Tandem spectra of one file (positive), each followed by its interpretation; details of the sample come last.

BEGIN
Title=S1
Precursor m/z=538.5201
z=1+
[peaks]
264.2686=100 [C18H34N+];282.2795=24 [C18H36NO+];
265.2716=18;252.2691=10 [C17H34N+];
283.2823=4;299.3046=2;
253.2724=2;256.2619=2
END
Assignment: [M+H]+ of Cer 18:1;O2/16:0, C34H67NO3 (rule-based lipid annotation). Retention 559 s.

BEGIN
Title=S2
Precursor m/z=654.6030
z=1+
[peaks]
280.2631=100 [C18H34NO+];262.2506=83;
636.5922=77 [C40H78NO4+ loss of H2O];298.2746=77 [C18H36NO2+];
281.2659=32;263.2398=26;
637.5980=25;618.5823=22 [C40H76NO3+ loss of 2 H2O];
268.2643=20 [C17H34NO+];245.2269=19 [C18H29+];
356.3506=15;316.2884=15;
299.2819=15;133.1071=12;
107.0893=11;638.5858=10;
397.3067=9;250.2533=8 [C17H32N+];
134.1075=8;654.5950=8;
97.1020=8 [C7H13+];95.0873=7;
111.1174=7 [C8H15+];600.5657=7;
590.5924=7;264.2390=7;
283.2455=7;619.5862=7
END
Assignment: Ion C40H80NO5+, likely [M+H]+ of C40H79NO5; structure open. Likely class: Sphingolipids. (p = 0.96). Retention 594 s.

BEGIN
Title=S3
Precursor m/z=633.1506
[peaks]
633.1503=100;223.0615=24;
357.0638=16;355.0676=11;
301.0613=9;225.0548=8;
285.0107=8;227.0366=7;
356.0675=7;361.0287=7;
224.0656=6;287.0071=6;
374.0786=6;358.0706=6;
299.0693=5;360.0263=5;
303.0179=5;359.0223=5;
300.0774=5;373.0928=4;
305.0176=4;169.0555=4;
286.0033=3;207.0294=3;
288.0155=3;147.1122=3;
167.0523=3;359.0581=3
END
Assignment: Unknown. Retention 484 s.

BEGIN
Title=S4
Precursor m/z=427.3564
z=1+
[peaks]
189.1631=100 [C14H21+];133.1008=68 [C10H13+];
203.1774=57;219.1759=51;
229.1954=50 [C17H25+];161.1330=46 [C12H17+];
119.0839=43;175.1484=40 [C13H19+];
135.1191=37;173.1330=37 [C13H17+];
121.1033=36;201.1638=35 [C15H21+];
163.1489=35 [C12H19+];215.1803=34 [C16H23+];
147.1185=30;409.3480=27 [C29H45O+ loss of H2O];
159.1168=26 [C12H15+];177.1642=24 [C13H21+];
123.1150=21;227.1782=20;
190.1687=19;149.1369=18;
109.1009=18 [C8H13+];205.1582=18 [C14H21O+];
213.1649=17 [C16H21+];145.1021=16 [C11H13+];
255.2115=16 [C19H27+];247.2028=15
END
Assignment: Composition C29H47O2+; not identified further. (p = 1.00). Retention 455 s.
Structure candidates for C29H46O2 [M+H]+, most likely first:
- CC1C(=O)CCC2(C)C1CCC1(C)C2CCC2C3C4OCC3(CCC4(C)C)CCC21C: 0.15
- CC1(C)CCC23CCC4(C)C(CCC5C6(C)CCC(=O)C(C)(C)C6CCC54C)C2C1O3: 0.09
- something else: 0.76

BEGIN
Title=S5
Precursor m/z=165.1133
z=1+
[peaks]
124.0870=100 [C6H10N3+ loss of C2H3N];107.0598=41 [C6H7N2+ loss of C2H6N2];
163.0989=31;148.0868=18 [C8H10N3+ loss of NH3];
108.0638=9;123.0787=9;
125.0780=7;138.0697=7;
122.0723=7 [C6H8N3+ loss of C2H5N];147.0773=6;
132.0472=5;126.0840=5
END
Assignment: Composition C8H13N4+; not identified further. (p = 1.00). Retention 735 s.

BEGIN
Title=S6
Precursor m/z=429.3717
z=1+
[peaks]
165.0914=100 [C10H13O2+];191.1060=26 [C12H15O2+];
205.1220=21 [C13H17O2+];163.1120=18 [C11H15O+];
219.1365=17;177.0907=15 [C11H13O2+];
149.0942=12;175.1139=11;
233.1497=11;429.3708=11 [precursor];
166.0947=9;135.0807=7 [C9H11O+];
201.1269=6 [C14H17O+];204.1138=5;
192.1103=5;190.0971=5;
247.1646=5;151.0760=4 [C9H11O2+];
137.0984=4;261.1849=4 [C17H25O2+];
177.1305=4;145.1015=4;
150.0989=4;179.1090=3;
178.0965=3;203.1442=3;
149.1281=3;206.1212=3
END
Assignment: Composition C29H49O2+; not identified further. Likely class: Prenol lipids. (p = 0.98). Retention 527 s.
Structure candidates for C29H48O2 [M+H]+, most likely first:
- Cc1c(C)c2c(c(C)c1O)CCC(C)(C=CCC(C)CCCC(C)CCCC(C)C)O2: 0.26
- something else: 0.74

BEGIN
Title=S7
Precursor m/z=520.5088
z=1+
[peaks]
264.2677=100 [C18H34N+];252.2704=20;
265.2720=14;282.2762=8;
283.2852=3;169.1248=3;
96.0736=3;266.2773=3;
286.0158=3;247.0957=3;
405.2912=2
END
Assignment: Level 3: Cer 18:1;O2/16:0 | C34H67NO3 | [M+H-H2O]+. Double-bond positions are not determined. Retention 559 s.

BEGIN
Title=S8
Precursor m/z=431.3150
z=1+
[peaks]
395.2947=100 [C27H39O2+ loss of 2 H2O];413.3062=56 [C27H41O3+ loss of H2O];
213.1647=36 [C16H21+];269.1887=29;
253.1970=24;343.2653=24;
396.2966=24;229.1584=22 [C16H21O+];
414.3046=18;239.1805=18 [C18H23+];
157.1008=18 [C12H13+];185.1340=16;
173.1334=16 [C13H17+];297.2181=15;
161.1314=15;187.1483=15 [C14H19+];
367.3005=15 [C26H39O+ loss of CH2O2 + H2O];159.1171=15 [C12H15+];
257.1887=15;231.1740=14 [C16H23O+];
377.2858=14 [C27H37O+ loss of 3 H2O];271.2066=14 [C19H27O+];
243.1748=13 [C17H23O+];133.1023=13;
171.1148=12;147.1176=12 [C11H15+];
215.1430=11 [C15H19O+];211.1479=11 [C16H19+]
END
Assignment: Composition C27H43O4+; not identified further. (p = 1.00). Retention 375 s.

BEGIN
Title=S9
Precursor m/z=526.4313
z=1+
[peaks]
133.0860=100;327.2013=99 [C14H31O8+];
177.1118=55;239.1519=23 [C13H21NO3+•];
283.1742=21 [C12H27O7+];375.1673=17;
195.1223=17 [C8H19O5+];328.2062=15;
184.0739=13 [C9H12O4+•];221.1383=9;
319.1063=9;151.0946=8;
134.0936=8;376.1763=7;
468.3531=6 [C23H50NO8+ loss of C4H10];309.1938=5;
431.2347=5;467.3426=5;
284.1865=5 [C15H26NO4+];104.1080=5;
487.3251=4;105.1104=4;
178.1163=4;263.0446=3;
393.1783=3;113.0581=3;
185.0813=3;113.9656=3
END
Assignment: Composition C27H60NO8+; not identified further. Likely class: Organooxygen compounds. (p = 0.98). Retention 408 s.

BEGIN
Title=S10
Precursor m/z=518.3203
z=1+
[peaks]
459.2466=100 [C21H41NaO7P+ loss of C3H9N];146.9823=23 [C2H5NaO4P+];
313.2723=23;104.1070=20 [C5H14NO+];
460.2497=18;184.0741=9;
415.2260=6;461.2533=5;
518.3190=5 [precursor];314.2792=4;
135.0645=3;133.1009=2;
215.1864=2
END
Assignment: Lipid LPC 16:0 (C24H50NO7P, [M+Na]+); chains and positions are not fixed. (p = 0.96). Retention 349 s.

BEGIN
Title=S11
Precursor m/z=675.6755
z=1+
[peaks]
338.3417=100 [C22H44NO+];321.3150=34 [C22H41O+];
339.3445=22;303.3041=19 [C22H39+];
149.1323=7 [C11H17+];322.3176=7;
135.1171=6 [C10H15+];156.1375=5 [C9H18NO+];
226.2170=5 [C14H28NO+];142.1224=5 [C8H16NO+];
111.1175=4 [C8H15+];163.1485=4 [C12H19+];
184.1695=4 [C11H22NO+];198.1850=4 [C12H24NO+];
304.3090=4;121.1012=4 [C9H13+];
97.1024=4;212.2015=4;
268.2633=3;177.1643=3;
139.1120=3;340.3479=3;
240.2319=3;254.2470=3;
128.1067=3;95.0862=3;
109.1016=3;125.0960=3
END
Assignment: Composition C44H87N2O2+; not identified further. Likely class: Fatty Acyls. (p = 1.00). Retention 495 s.

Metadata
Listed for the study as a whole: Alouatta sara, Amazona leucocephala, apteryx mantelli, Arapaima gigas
MS platform: maXis
Extract: methanol (100%)
Method: positive ESI, C18, maXis qTOF
Material: feces
Order: apterygiformes
Project: BileAcid - AnimalExtracts 88 positive
Keywords: bile acid, animal extract
